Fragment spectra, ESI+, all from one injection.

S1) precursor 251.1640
81.071:39[C6H9+] 85.065:51[C5H9O+] 93.070:61[C7H9+] 95.050:26[C6H7O+] 95.086:42[C7H11+] 99.046:43 99.082:21 105.070:36[C8H9+] 107.086:47[C8H11+] 109.065:47[C7H9O+] 109.101:28[C8H13+] 111.082:28 119.086:31[C9H11+] 121.066:19 121.101:27 123.081:71 125.060:19[C7H9O2+] 125.096:100 131.086:18[C10H11+] 133.101:60[C10H13+] 135.082:27 135.117:19[C10H15+] 147.117:32[C11H15+] 149.098:27 151.112:45[C10H15O+] 157.101:22[C12H13+ (C3H10O3 lost)] 169.125:27 173.135:20 175.112:59[C12H15O+ (C3H8O2 lost)] 189.130:18 191.143:20[C13H19O+ (C2H4O2 lost)] 193.122:18[C12H17O2+ (C3H6O lost)] 209.120:34 215.143:23[C15H19O+ (2 H2O lost)] 233.153:45[C15H21O2+ (H2O lost)] 251.163:81[precursor]
What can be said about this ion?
Ion formula C15H23O3+; adduct and structure open. (p = 1.00). Retention 3.9 min.

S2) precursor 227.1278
79.055:10[C6H7+] 81.070:21[C6H9+] 83.086:18[C6H11+] 85.065:9[C5H9O+] 93.070:14[C7H9+] 95.087:23 97.065:7[C6H9O+] 97.102:37[C7H13+] 99.044:11[C5H7O2+] 99.081:11[C6H11O+] 107.086:21[C8H11+] 109.066:6 109.102:49[C8H13+] 111.082:7 119.086:8[C9H11+] 121.101:12 123.081:22 125.096:56 127.112:10[C8H15O+] 133.101:13[C10H13+ (C2H6O4 lost)] 135.081:9 135.119:6 137.098:6 149.098:5 149.135:7 151.114:18 153.093:9 167.070:22[C9H11O3+ (C3H8O lost)] 171.102:8[C9H15O3+ (C3H4O lost)] 173.120:6 175.148:9 177.055:8 189.112:28[C9H17O4+ (C3H2 lost)] 191.143:10 209.154:19 227.128:100[precursor]
What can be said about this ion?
Ion formula C12H19O4+; adduct and structure open. Possibly formed in the source. (p = 0.99). Retention 4.0 min.

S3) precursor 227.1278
79.056:8 81.070:23[C6H9+] 83.050:5[C5H7O+] 83.086:22[C6H11+] 85.065:6[C5H9O+] 91.056:4 93.070:13[C7H9+] 95.086:38[C7H11+] 97.065:6[C6H9O+] 97.102:37[C7H13+] 99.046:6 99.081:7[C6H11O+] 107.086:20[C8H11+] 109.101:52[C8H13+] 111.081:9[C7H11O+] 119.087:8 121.101:7 123.082:11 125.096:44 127.112:5[C8H15O+] 133.101:11[C10H13+ (C2H6O4 lost)] 135.080:6 137.098:6 147.117:6[C11H15+ (CH4O4 lost)] 149.135:4 151.112:9[C10H15O+ (C2H4O3 lost)] 153.091:5[C9H13O2+ (C3H6O2 lost)] 167.070:7[C9H11O3+ (C3H8O lost)] 171.102:6[C9H15O3+ (C3H4O lost)] 173.119:5 175.148:21 189.112:25[C9H17O4+ (C3H2 lost)] 193.159:11 209.154:8 211.136:5 227.128:100[precursor]
What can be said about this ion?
Ion formula C12H19O4+; adduct and structure open. Possibly formed in the source. (p = 0.99). Retention 4.1 min.

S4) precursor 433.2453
79.055:5[C6H7+] 81.070:5[C6H9+] 83.086:12[C6H11+] 93.070:6[C7H9+] 97.102:52[C7H13+] 98.105:5 107.086:15[C8H11+] 109.101:4[C8H13+] 125.096:81 126.100:9 135.080:9 143.107:6[C8H15O2+] 153.091:9[C9H13O2+] 171.102:17[C9H15O3+] 189.112:85[C9H17O4+] 190.115:11 227.128:97[C12H19O4+] 228.131:15 245.138:100[C12H21O5+] 246.142:16 397.222:17[C21H33O7+ (2 H2O lost)] 398.225:5 415.232:32[C21H35O8+ (H2O lost)] 416.236:11
Best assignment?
Tentative composition C21H37O9+. Retention 4.0 min.

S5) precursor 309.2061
81.070:24[C6H9+] 93.070:24[C7H9+] 95.050:21[C6H7O+] 95.086:23[C7H11+] 97.065:18[C6H9O+] 99.044:100[C5H7O2+] 99.081:27[C6H11O+] 105.071:20 107.086:28[C8H11+] 109.066:22 109.101:18[C8H13+] 111.082:19 119.087:26 121.101:23 123.081:35 125.098:30 133.101:18[C10H13+] 135.082:22 137.096:19[C9H13O+] 147.117:18[C11H15+] 149.096:25[C10H13O+] 151.075:15[C9H11O2+] 151.112:28[C10H15O+] 153.091:20[C9H13O2+] 163.111:20[C11H15O+] 167.107:16[C10H15O2+] 175.075:22 248.169:31 249.168:17 273.189:18 275.171:18 275.205:18 291.200:33 293.179:19 293.215:16 309.209:21[precursor]
Best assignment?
Ion formula C18H29O4+; adduct and structure open. (p = 1.00). Retention 3.9 min.

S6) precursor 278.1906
81.070:7[C6H9+] 84.082:7 91.055:32[C7H7+] 93.071:8 95.051:4 95.086:8[C7H11+] 99.046:4 99.081:5 105.070:32[C8H9+] 107.087:9 109.065:10 109.101:4[C8H13+] 111.081:6 117.070:23[C9H9+] 119.087:4 121.103:7 123.082:4 125.096:8 133.101:5[C10H13+] 135.082:5 135.119:5 147.117:5[C11H15+] 149.025:12 149.098:4 151.112:5 155.085:8[C12H11+] 159.119:4 163.112:5 175.114:4 191.085:13[C15H11+ (C5H13N lost)] 205.104:5 218.109:6[C17H14+•] 233.132:37[C18H17+ (C2H7N lost)] 234.136:9 261.189:7 278.190:100[precursor]
What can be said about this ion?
Ion formula C20H24N+; adduct and structure open. Class: Dibenzocycloheptenes. (p = 0.99). Retention 4.0 min.

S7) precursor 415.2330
79.055:10[C6H7+] 81.070:11[C6H9+] 83.086:25[C6H11+] 85.065:5[C5H9O+] 93.070:9[C7H9+] 95.050:4[C6H7O+] 95.086:6[C7H11+] 97.102:86[C7H13+] 98.105:7 99.045:6[C5H7O2+] 107.086:23[C8H11+] 109.065:5[C7H9O+] 109.101:5[C8H13+] 111.081:8[C7H11O+] 123.044:4[C7H7O2+] 125.096:100 126.100:11 135.080:10 137.096:5[C9H13O+] 143.106:8[C8H15O2+] 153.091:9[C9H13O2+] 167.070:63[C9H11O3+] 171.102:13[C9H15O3+] 173.060:11[C11H9O2+] 181.049:35[C9H9O4+] 189.112:71[C9H17O4+] 190.115:10 191.070:17[C11H11O3+] 209.117:5[C12H17O3+] 227.128:38[C12H19O4+] 228.131:5 233.080:7 263.129:5 387.144:9 397.220:9 415.233:46[precursor]
What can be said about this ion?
Ion formula C21H35O8+; adduct and structure open. (p = 0.94). Retention 3.9 min.

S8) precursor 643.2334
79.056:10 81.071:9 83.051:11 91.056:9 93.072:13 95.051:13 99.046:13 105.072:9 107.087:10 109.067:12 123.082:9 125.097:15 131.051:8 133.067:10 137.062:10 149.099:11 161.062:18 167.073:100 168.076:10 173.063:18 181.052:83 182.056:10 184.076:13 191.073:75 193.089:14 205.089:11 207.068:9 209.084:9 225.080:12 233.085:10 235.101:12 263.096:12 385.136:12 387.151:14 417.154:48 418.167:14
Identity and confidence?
No annotation. Retention 3.9 min.

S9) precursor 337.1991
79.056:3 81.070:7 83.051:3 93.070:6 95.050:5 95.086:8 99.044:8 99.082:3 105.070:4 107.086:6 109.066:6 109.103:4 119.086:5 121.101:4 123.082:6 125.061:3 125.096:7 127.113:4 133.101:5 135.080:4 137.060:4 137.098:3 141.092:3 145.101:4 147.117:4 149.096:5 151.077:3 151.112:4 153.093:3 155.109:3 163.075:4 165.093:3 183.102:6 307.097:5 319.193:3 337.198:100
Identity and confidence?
Unknown. Retention 3.9 min.

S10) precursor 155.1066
81.034:9[C5H5O+ (C4H10O lost)] 81.070:9[C6H9+ (C3H6O2 lost)] 95.050:12[C6H7O+ (C3H8O lost)] 95.086:12[C7H11+ (C2H4O2 lost)] 99.044:5[C5H7O2+ (C4H8 lost)] 109.101:100[C8H13+ (CH2O2 lost)] 110.105:11 137.096:13[C9H13O+ (H2O lost)]
Identity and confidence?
Ion formula C9H15O2+; adduct and structure open. (p = 1.00). Retention 4.1 min.

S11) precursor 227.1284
79.055:15[C6H7+] 81.070:33[C6H9+] 83.086:24[C6H11+] 85.066:17 93.070:29[C7H9+] 95.086:41[C7H11+] 97.065:18[C6H9O+] 97.102:29[C7H13+] 99.044:73[C5H7O2+] 99.081:27[C6H11O+] 105.070:17[C8H9+] 107.086:50[C8H11+] 109.066:21 109.101:100[C8H13+] 111.082:24 119.086:17[C9H11+] 121.101:30 123.081:81 123.117:17[C9H15+] 125.096:61 127.112:24[C8H15O+] 131.087:15 133.103:44 135.082:25 149.132:36[C11H17+ (CH2O4 lost)] 151.112:50[C10H15O+ (C2H4O3 lost)] 153.091:30[C9H13O2+ (C3H6O2 lost)] 167.070:45[C9H11O3+ (C3H8O lost)] 167.143:46 173.135:25 177.055:18 189.113:19[C9H17O4+ (C3H2 lost)] 191.107:17[C12H15O2+ (2 H2O lost)] 191.143:39 209.153:76 227.128:71[precursor]
What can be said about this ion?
Ion formula C12H19O4+; adduct and structure open. Possibly formed in the source. (p = 0.98). Retention 3.9 min.

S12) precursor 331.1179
81.070:5[C6H9+] 85.065:4[C5H9O+] 93.071:7 95.086:7[C7H11+] 99.045:7[C5H7O2+] 107.086:4[C8H11+] 109.065:8[C7H9O+] 121.065:4[C8H9O+] 123.082:5 125.098:5 127.076:5[C7H11O2+] 137.060:40[C8H9O2+] 149.060:23[C9H9O2+] 151.114:4 165.072:5 167.070:42[C9H11O3+] 181.065:6[C13H9O+] 183.083:11 195.083:4 210.067:5[C14H10O2+•] 211.075:10[C14H11O2+] 212.082:4 213.094:4 225.092:5[C15H13O2+] 228.082:4 238.062:7[C15H10O3+•] 239.070:5[C15H11O3+ (C3H8O3 lost)] 243.101:7[C15H15O3+ (C3H4O3 lost)] 251.163:8 253.087:4[C16H13O3+ (C2H6O3 lost)] 256.073:5[C15H12O4+•] 271.097:10[C16H15O4+ (C2H4O2 lost)] 272.103:4[C16H16O4+•] 288.099:15[C16H16O5+•] 303.123:5[C17H19O5+ (CO lost)] 331.117:100[precursor]
Identity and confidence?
Likely formula C18H18O6 ([M+H]+, ion C18H19O6+). (p = 0.81). Retention 3.9 min.

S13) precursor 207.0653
84.960:7 91.055:13[C7H7+] 93.035:7 93.070:8[C7H9+] 95.050:6[C6H7O+] 103.055:5[C8H7+] 105.071:3 106.042:11[C7H6O+•] 107.086:4[C8H11+ (C3O4 lost)] 109.065:4[C7H9O+ (C4H2O3 lost)] 119.049:23[C8H7O+ (C3H4O3 lost)] 119.087:4 121.065:21[C8H9O+ (C3H2O3 lost)] 123.044:5[C7H7O2+ (C4H4O2 lost)] 123.081:7 125.060:5[C7H9O2+ (C4H2O2 lost)] 133.065:4[C9H9O+ (C2H2O3 lost)] 133.101:3 136.052:7[C8H8O2+•] 137.060:3[C8H9O2+ (C3H2O2 lost)] 147.044:25[C9H7O2+ (C2H4O2 lost)] 148.050:3 149.025:6 149.060:29[C9H9O2+ (C2H2O2 lost)] 149.096:6 151.075:17[C9H11O2+ (C2O2 lost)] 153.091:6 164.047:28[C9H8O3+•] 165.053:3 174.031:5[C10H6O3+•] 177.055:14[C10H9O3+ (CH2O lost)] 179.070:36[C10H11O3+ (CO lost)] 180.074:5 181.086:6 192.042:12[C10H8O4+•] 207.065:100[precursor]
Best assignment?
Ion formula C11H11O4+; adduct and structure open. (p = 1.00). Retention 4.0 min.

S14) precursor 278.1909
81.071:4[C6H9+] 84.081:7[C5H10N+] 91.055:30[C7H7+] 92.059:2 93.071:3 95.087:4 99.044:3 99.082:2 105.070:28[C8H9+] 106.075:2 107.086:4[C8H11+] 109.065:5 109.103:3 111.082:2 117.070:25[C9H9+] 118.074:3 119.087:2 123.082:2 129.070:3[C10H9+] 133.103:3 145.102:2[C11H13+] 149.025:6 151.112:4 155.085:7[C12H11+] 178.080:2 179.085:3[C14H11+ (C6H13N lost)] 191.086:12[C15H11+ (C5H13N lost)] 205.102:7[C16H13+ (C4H11N lost)] 208.097:8 218.109:7[C17H14+•] 219.141:2 233.132:39[C18H17+ (C2H7N lost)] 234.140:9[C18H18+•] 261.149:3 261.185:4 278.190:100[precursor]
Best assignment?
Ion formula C20H24N+; adduct and structure open. Class: Dibenzocycloheptenes. (p = 1.00). Retention 3.9 min.

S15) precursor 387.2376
79.055:21[C6H7+] 81.070:17[C6H9+] 83.050:6[C5H7O+] 83.086:27[C6H11+] 85.066:7 93.071:9 95.050:6[C6H7O+] 95.086:8[C7H11+] 97.102:82[C7H13+] 99.046:11 107.086:34[C8H11+] 109.065:7[C7H9O+] 109.103:8 111.081:8[C7H11O+] 119.086:6[C9H11+] 123.044:6[C7H7O2+] 123.082:8 125.096:100 126.100:9 135.080:9 137.060:14[C8H9O2+] 143.107:20[C8H15O2+] 153.091:14[C9H13O2+] 165.093:9 167.070:12[C9H11O3+] 171.102:13[C9H15O3+] 189.112:61[C9H17O4+] 190.118:8 199.136:8 227.131:18 245.142:7 305.080:6 337.108:9 368.243:9 369.237:8 387.237:47[precursor]
Identity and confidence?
Ion formula C20H35O7+; adduct and structure open. (p = 0.97). Retention 3.9 min.

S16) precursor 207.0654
84.960:6 91.055:13[C7H7+] 93.034:7[C6H5O+] 93.070:8[C7H9+] 95.050:6[C6H7O+] 99.044:5[C5H7O2+] 103.055:4[C8H7+] 105.070:4[C8H9+] 106.042:13[C7H6O+•] 109.065:4[C7H9O+ (C4H2O3 lost)] 119.049:21[C8H7O+ (C3H4O3 lost)] 119.087:3 121.065:22[C8H9O+ (C3H2O3 lost)] 123.044:4[C7H7O2+ (C4H4O2 lost)] 123.081:11 125.060:5[C7H9O2+ (C4H2O2 lost)] 133.065:5[C9H9O+ (C2H2O3 lost)] 133.101:4 136.052:7[C8H8O2+•] 143.997:3 147.044:25[C9H7O2+ (C2H4O2 lost)] 149.023:5[C8H5O3+ (C3H6O lost)] 149.060:33[C9H9O2+ (C2H2O2 lost)] 149.096:6 151.075:16[C9H11O2+ (C2O2 lost)] 151.114:4 153.091:7 164.047:27[C9H8O3+•] 165.053:3 174.031:5[C10H6O3+•] 177.055:16[C10H9O3+ (CH2O lost)] 179.070:35[C10H11O3+ (CO lost)] 180.074:5 181.086:7 192.042:12[C10H8O4+•] 207.065:100[precursor]
Annotation?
Ion formula C11H11O4+; adduct and structure open. (p = 1.00). Retention 3.9 min.

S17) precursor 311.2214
79.055:34[C6H7+] 81.070:72[C6H9+] 85.065:37[C5H9O+] 93.070:63[C7H9+] 95.051:49 95.086:84[C7H11+] 97.065:46[C6H9O+] 99.044:46[C5H7O2+] 99.082:56 105.071:37 107.087:75 109.065:59[C7H9O+] 109.102:61[C8H13+] 111.082:45 119.086:46[C9H11+] 121.101:61 123.081:84 125.096:100 127.112:68[C8H15O+] 133.101:56[C10H13+] 135.081:42 137.096:44[C9H13O+] 141.091:48[C8H13O2+] 147.117:35[C11H15+] 149.096:44[C10H13O+] 151.112:50[C10H15O+] 155.106:56[C9H15O2+] 159.117:36[C12H15+] 163.114:34 165.130:47 189.128:35 261.042:48 275.205:68 289.073:77 293.179:50 293.216:57
Best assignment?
Ion formula C18H31O4+; adduct and structure open. (p = 0.97). Retention 4.0 min.

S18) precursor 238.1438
105.034:17[C7H5O+] 109.065:5[C7H9O+] 136.112:4[C9H14N+] 137.096:5[C9H13O+] 163.075:18[C10H11O2+ (C3H9NO lost)] 178.123:100[C11H16NO+ (C2H4O2 lost)] 179.126:14 238.144:84[precursor]
Best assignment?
Ion formula C13H20NO3+; adduct and structure open. (p = 1.00). Retention 4.1 min.

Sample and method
Species: Homo sapiens
Acquired on: Q Exactive
Preparation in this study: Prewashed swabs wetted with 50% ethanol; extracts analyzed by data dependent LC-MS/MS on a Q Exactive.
Extract: 50% ethanol swab
Material: skin and surface swab
Study: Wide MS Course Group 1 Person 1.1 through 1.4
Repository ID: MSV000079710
